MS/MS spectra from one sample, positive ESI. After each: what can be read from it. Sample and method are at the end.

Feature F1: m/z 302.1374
92.967=6.4 | 99.045=5.4 <C5H7O2+> | 104.060=5.8 | 115.982=6.7 | 120.079=6.1 <C8H10N+> | 143.114=6.1 | 157.072=6.1 | 170.103=6.1 | 179.081=7.7 | 181.066=8.2 | 182.073=5.9 | 185.013=6.8 | 196.115=6.2 | 197.093=8.5 | 202.055=5.7 | 203.093=5.4 | 205.127=5.4 | 207.078=19.7 <C15H11O+ (loss of C2H9NO3)> | 210.069=16.0 | 221.094=5.3 <C16H13O+ (loss of CH7NO3)> | 223.025=5.3 | 225.090=100.0 <C15H13O2+ (loss of C2H7NO2)> | 226.093=27.5 | 227.101=5.7 | 239.110=6.1 | 260.188=6.9 | 267.102=5.3 <C17H15O3+ (loss of H2O + NH3)> | 285.112=6.6 <C17H17O4+ (loss of NH3)>
-> Composition C17H20NO4+; not identified further. Eluted at 3.6 min.

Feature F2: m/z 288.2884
88.071=7.5 | 91.062=8.8 | 97.993=7.2 | 100.078=8.1 | 102.092=19.2 <C5H12NO+> | 103.101=10.7 | 106.086=100.0 <C4H12NO2+> | 110.095=9.2 | 123.038=7.2 | 130.084=7.5 | 132.956=7.4 | 137.007=9.1 | 156.988=8.2 | 165.059=7.2 | 175.109=7.7 | 187.068=9.5 | 201.121=8.2 | 219.035=8.5 | 225.260=8.5 | 226.253=13.6 <C15H32N+ (loss of C2H6O2)> | 229.153=7.2 | 241.082=7.4 | 254.093=8.6 | 267.105=9.9 | 270.274=14.6 | 271.175=7.4 | 272.283=9.7 | 288.286=48.3
-> Composition C17H38NO2+; not identified further. Eluted at 5.5 min.
Chance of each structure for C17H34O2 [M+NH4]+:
- 30% Methyl hexadecanoate, CCCCCCCCCCCCCCCC(=O)OC
- 15% FA 17:0, CCCCCCCCCCCCCCCCC(=O)O
- 55% none of these

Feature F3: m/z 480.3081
80.880=12.7 | 94.889=10.4 | 97.096=10.5 | 99.110=12.4 | 122.101=10.9 | 135.112=20.7 | 136.120=10.5 | 149.053=10.2 | 149.131=10.9 <C11H17+> | 155.008=13.8 | 163.147=10.7 <C12H19+> | 165.161=11.5 | 215.079=10.9 | 225.126=10.4 <C16H17O+> | 239.129=13.1 <C16H17NO+•> | 251.127=11.8 <C14H19O4+> | 265.254=26.7 | 275.283=10.2 | 308.305=22.5 | 309.292=15.8 | 311.095=11.8 | 317.297=10.2 | 333.207=11.6 <C20H29O4+> | 339.289=100.0 <C21H39O3+> | 340.289=34.4 | 342.311=11.6 | 396.400=10.9 | 414.317=12.2
-> Fragments are those of a lysophosphatidylethanolamine. Mass fits LPE 18:1, C23H46NO7P, as [M+H]+. Double-bond position and branching are not determined. Eluted at 6.4 min.

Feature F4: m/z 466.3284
98.991=3.6 | 129.143=2.9 | 133.142=3.3 | 134.114=3.1 | 142.026=5.1 <C2H9NO4P+> | 155.009=13.2 <C3H8O5P+> | 159.119=2.9 | 167.083=3.1 | 184.073=3.3 | 208.038=3.1 | 226.252=5.2 <C15H32N+> | 294.314=100.0 <C20H40N+> | 295.318=29.3 | 312.324=26.5 <C20H42NO+> | 313.328=5.5 | 337.211=3.1 | 339.171=3.9 | 357.173=5.6 | 375.181=4.7 | 392.296=5.4 | 394.198=3.1 | 407.198=3.3 | 418.239=3.2 | 448.322=3.8 | 463.304=4.0 | 463.435=2.9 | 464.306=7.2 | 466.328=3.3 <C23H49NO6P+ (precursor)>
-> C23H49NO6P+; most likely C23H48NO6P as [M+H]+. No structure assigned. Likely class: Glycerophospholipids. Eluted at 7.3 min.
Chance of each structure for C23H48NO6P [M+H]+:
- 9% CCCCCCCCC=CCCCCCCCCNCCOP(=O)(O)OCC(O)CO (in silico)
- 91% none of these

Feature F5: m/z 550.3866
97.101=12.3 <C7H13+> | 107.087=13.6 | 119.085=97.8 <C9H11+> | 129.102=12.1 | 133.067=29.2 | 146.052=11.7 | 184.950=14.6 | 216.059=18.7 | 231.089=14.6 | 240.092=17.1 | 241.270=12.3 | 251.142=13.8 <C18H19O+> | 255.251=14.2 | 263.129=24.1 | 264.128=16.5 | 267.164=13.8 | 294.312=13.2 | 319.193=12.8 | 325.206=17.5 | 335.340=13.8 | 349.275=14.2 | 373.215=13.4 | 378.374=20.6 <C25H48NO+> | 390.288=16.5 | 391.365=11.7 | 409.363=100.0 | 410.372=23.3 | 548.455=13.0
-> Fragments are those of a lysophosphatidylethanolamine. Mass fits LPE 23:1, C28H56NO7P, as [M+H]+. Double-bond position and branching are not determined. Eluted at 8.1 min.

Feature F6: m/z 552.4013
99.909=20.1 | 109.102=23.7 <C8H13+> | 132.080=16.4 <C9H10N+> | 140.070=14.5 <C7H10NO2+> | 149.136=13.8 | 193.081=15.0 | 205.087=14.1 | 207.070=14.3 | 216.062=25.5 <C5H15NO6P+> | 221.156=15.0 | 224.122=15.0 | 225.080=15.2 | 239.234=14.5 | 264.209=21.3 | 270.103=15.0 | 271.269=14.5 | 287.308=19.2 | 298.281=16.9 | 307.313=14.3 | 362.263=14.1 | 377.407=17.1 | 411.380=100.0 <C26H51O3+> | 412.386=20.1 | 419.240=16.6 | 442.293=14.1 <C20H45NO7P+> | 489.321=23.7 | 505.358=16.4 | 550.409=29.5
-> Fragments are those of a lysophosphatidylethanolamine. Mass fits LPE 23:0, C28H58NO7P, as [M+H]+. Eluted at 8.7 min.

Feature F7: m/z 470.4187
97.106=6.7 | 109.101=11.5 <C8H13+> | 135.113=6.4 | 142.162=6.5 | 153.054=31.5 <C8H9O3+> | 166.998=7.1 | 171.064=9.5 <C8H11O4+> | 171.103=8.1 | 196.129=6.8 | 197.076=10.3 | 215.128=11.1 <C11H19O4+> | 226.252=67.1 <C15H32N+> | 227.253=15.5 | 241.214=8.3 <C15H29O2+> | 242.223=10.9 | 244.262=100.0 <C15H34NO+> | 245.265=20.0 | 254.283=11.2 <C17H36N+> | 255.285=9.6 | 269.246=22.4 <C17H33O2+> | 270.250=10.9 | 271.191=11.0 <C15H27O4+> | 291.268=7.4 | 396.346=39.8 <C24H46NO3+ (loss of C4H10O)> | 397.351=12.7 | 397.449=6.6 | 452.409=11.7 <C28H54NO3+ (loss of H2O)> | 468.484=10.4
-> Ion formula probably C28H56NO4+. Eluted at 9.0 min.

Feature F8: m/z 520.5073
121.100=6.6 <C9H13+> | 131.086=3.6 | 150.108=5.0 | 177.167=3.2 | 233.112=3.4 | 242.281=8.3 | 243.288=3.3 | 245.090=3.2 | 247.242=3.7 | 252.266=7.1 <C17H34N+> | 253.269=5.3 | 254.274=3.2 | 256.261=6.5 <C16H34NO+> | 264.266=100.0 <C18H34N+> | 265.266=7.4 | 268.292=4.0 | 270.314=4.1 <C18H40N+> | 271.309=4.2 | 282.279=25.0 <C18H36NO+> | 283.279=6.2 | 284.284=3.7 | 366.326=3.3 | 458.399=3.2 | 477.409=3.2 | 488.413=3.8 | 506.520=3.3 | 518.325=3.8 | 518.442=4.1
-> [M+H-H2O]+ of Cer 18:1;O2/16:0, C34H67NO3 (rule-based lipid annotation). Double-bond positions are not determined. Eluted at 11.2 min.

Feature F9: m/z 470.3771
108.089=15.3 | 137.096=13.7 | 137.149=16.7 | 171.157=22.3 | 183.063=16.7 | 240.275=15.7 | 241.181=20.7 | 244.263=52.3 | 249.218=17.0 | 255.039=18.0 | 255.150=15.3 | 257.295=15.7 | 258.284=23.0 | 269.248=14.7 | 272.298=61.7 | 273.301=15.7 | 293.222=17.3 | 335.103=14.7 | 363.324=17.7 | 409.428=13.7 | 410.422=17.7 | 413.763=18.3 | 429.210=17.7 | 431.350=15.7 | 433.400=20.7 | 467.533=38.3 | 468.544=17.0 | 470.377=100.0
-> No confident match or formula. Eluted at 11.3 min.

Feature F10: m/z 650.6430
109.100=6.3 <C8H13+> | 124.090=10.2 | 125.131=6.5 | 139.077=6.3 | 250.249=7.8 | 252.265=11.1 | 264.266=100.0 <C18H34N+> | 265.274=15.0 | 266.041=6.3 | 266.277=11.9 | 268.840=6.6 | 282.276=10.8 | 283.278=21.4 | 284.311=6.3 | 292.300=8.2 <C20H38N+> | 377.351=6.6 | 443.172=7.0 | 503.398=6.5 | 518.454=7.7 | 536.564=11.0 | 538.572=6.4 | 558.371=6.2 | 587.492=8.8 | 632.632=13.2 <C42H82NO2+ (loss of H2O)> | 647.525=10.9 | 647.628=9.6 | 648.553=15.3 | 648.619=11.9
-> Fragments are those of a ceramide. Mass fits Cer 18:1;O2/24:0, C42H83NO3, as [M+H]+. Eluted at 11.7 min.

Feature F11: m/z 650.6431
158.153=5.9 <C9H20NO+> | 224.134=5.8 | 252.269=20.7 <C17H34N+> | 264.267=100.0 <C18H34N+> | 264.320=6.5 | 265.269=31.8 | 266.271=9.4 | 280.260=5.7 | 282.278=30.9 <C18H36NO+> | 283.282=15.9 | 291.753=6.4 | 313.154=7.0 | 333.211=6.4 | 355.328=5.6 | 369.396=7.1 | 374.072=5.7 | 450.758=5.7 | 508.577=5.6 <C35H74N+> | 527.493=5.9 | 536.567=6.6 | 587.499=8.8 | 588.557=6.6 | 614.617=7.8 <C42H80NO+ (loss of 2 H2O)> | 632.645=9.5 | 634.646=8.2 | 647.534=8.4 | 647.625=6.8 | 648.541=29.1
-> Fragments are those of a ceramide. Mass fits Cer 18:1;O2/24:0, C42H83NO3, as [M+H]+. Double-bond positions are not determined. Eluted at 11.9 min.

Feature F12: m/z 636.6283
152.090=9.3 | 161.079=8.7 | 239.268=7.8 | 250.252=13.9 <C17H32N+> | 252.268=7.0 <C17H34N+> | 264.267=100.0 <C18H34N+> | 265.271=31.5 | 268.299=7.0 <C18H38N+> | 280.159=9.0 | 282.277=16.0 <C18H36NO+> | 282.340=12.1 | 283.284=7.4 | 286.302=9.6 | 297.273=8.1 | 300.286=7.1 | 309.289=8.2 | 310.167=7.4 | 326.322=7.6 | 334.307=8.2 <C22H40NO+> | 354.378=7.4 | 366.171=7.8 | 371.389=8.7 <C24H51O2+> | 428.057=10.0 | 446.165=8.6 | 511.332=8.7 | 600.598=10.8 | 633.568=8.5 | 634.590=8.2
-> Head-group and chain ions give ceramide: Cer 18:1;O2/23:0, C41H81NO3, [M+H]+. Double-bond positions are not determined. Eluted at 12.7 min.

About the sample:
Sample origin: Homo sapiens
Instrument: maXis
Sample metadata: material: cystic fibrosis sputum; dose: pH 7; treatment: culture in medium at set pH; clinical group: cystic fibrosis
Study: WinCF pH Experiment Dec 2015
Tags: Cystic Fibrosis
